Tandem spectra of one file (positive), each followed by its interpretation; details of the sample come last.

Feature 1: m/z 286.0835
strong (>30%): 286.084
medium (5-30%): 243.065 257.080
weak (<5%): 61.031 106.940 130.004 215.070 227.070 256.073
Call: No confident match or formula. Eluted at 6.0 min.

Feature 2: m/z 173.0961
strong (>30%): 145.101 [C11H13+] 173.096 [C12H13O+ (precursor)]
medium (5-30%): 91.054 [C7H7+] 105.070 [C8H9+] 117.070 [C9H9+] 129.070 [C10H9+] 130.078 [C10H10+•] 131.086 [C10H11+] 143.086 [C11H11+] 145.065 [C10H9O+] 155.086 [C12H11+] 158.073 [C11H10O+•]
weak (<5%): 115.054 [C9H7+] 119.085 [C9H11+] 150.014
Call: Ion formula C12H13O+; adduct and structure open. Eluted at 6.0 min.

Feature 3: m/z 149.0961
strong (>30%): 149.096 [C10H13O+ (precursor)]
medium (5-30%): 91.054 [C7H7+] 115.054 [C9H7+] 117.070 [C9H9+] 119.085 [C9H11+] 121.065 [C8H9O+] 134.072 [C9H10O+•]
weak (<5%): 65.039 [C5H5+] 79.054 [C6H7+] 93.070 [C7H9+] 95.049 [C6H7O+] 103.054 [C8H7+] 105.034 [C7H5O+] 105.070 [C8H9+] 107.049 [C7H7O+] 107.085 [C8H11+] 109.065 [C7H9O+] 119.049 [C8H7O+] 121.028 121.101 [C9H13+]
Call: Ion formula C10H13O+; adduct and structure open. Eluted at 6.1 min.

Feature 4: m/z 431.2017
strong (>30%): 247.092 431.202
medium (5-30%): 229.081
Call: Not annotated. Eluted at 6.2 min.

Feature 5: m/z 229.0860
strong (>30%): 159.044 [C10H7O2+] 175.039 [C10H7O3+] 187.039 [C11H7O3+] 189.055 [C11H9O3+] 229.085 [C14H13O3+ (precursor)]
medium (5-30%): 55.055 [C4H7+] 87.081 131.049 [C9H7O+] 145.065 [C10H9O+] 173.060 [C11H9O2+] 187.074 201.055 [C12H9O3+] 201.091 [C13H13O2+] 214.062
weak (<5%): 147.044 [C9H7O2+]
Call: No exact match. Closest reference: Micromarin F, COc1ccc2ccc(=O)oc2c1CC=C(C)CO ([M+H-H2O]+ 243.1016), shifted by -14.0157 (-CH2). (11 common, 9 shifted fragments) Ion formula C14H13O3+. Treat the relationship as a lead only. Eluted at 6.6 min.

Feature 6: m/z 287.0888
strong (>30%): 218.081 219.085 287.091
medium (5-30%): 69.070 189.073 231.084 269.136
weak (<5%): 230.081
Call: Not annotated. Eluted at 6.7 min.

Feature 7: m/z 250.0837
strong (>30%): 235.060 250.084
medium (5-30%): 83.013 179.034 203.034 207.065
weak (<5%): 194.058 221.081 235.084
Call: Unassigned. Eluted at 6.7 min.

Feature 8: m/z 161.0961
strong (>30%): 161.096 [C11H13O+ (precursor)]
medium (5-30%): 69.034 [C4H5O+] 105.070 [C8H9+] 133.101 [C10H13+] 143.086 [C11H11+] 146.073 [C10H10O+•]
weak (<5%): 91.054 [C7H7+] 93.070 [C7H9+] 95.049 [C6H7O+] 119.049 [C8H7O+] 119.086 [C9H11+] 121.065 [C8H9O+] 128.062 [C10H8+•] 131.049 [C9H7O+] 131.086 [C10H11+] 133.065 [C9H9O+] 145.065 [C10H9O+] 159.081
Call: Ion formula C11H13O+; adduct and structure open. Eluted at 6.9 min.

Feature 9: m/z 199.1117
strong (>30%): 199.112 [C14H15O+ (precursor)]
medium (5-30%): 143.086 [C11H11+] 156.094 [C12H12+•] 157.101 [C12H13+] 162.067 166.078 [C13H10+•] 171.116 [C13H15+] 181.101 [C14H13+] 184.088 [C13H12O+•]
weak (<5%): 65.039 [C5H5+] 69.034 [C4H5O+] 84.960 125.003 129.070 [C10H9+] 142.077 [C11H10+•] 165.069 171.079 171.093
Call: Ion formula C14H15O+; adduct and structure open. Eluted at 6.9 min.

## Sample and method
Instrument: Q Exactive
Preparation in this study: Pooled natural product library plates 8, 10, 18, 20 and 28 analysed by LC-MS/MS on a Q Exactive with varying in-source fragmentation energies and ddMS2 collision energies.
Material: NIH natural products library pooled plates 8, 10, 18, 20, 28
Run type: standard
Method: ddMS2 collision energy 20 eV with in-source fragmentation
Title: IIN - Benchmarking dataset - NIH Natural Products - Dilutions and in-source fragmentation experiments
Keywords: Benchmarking
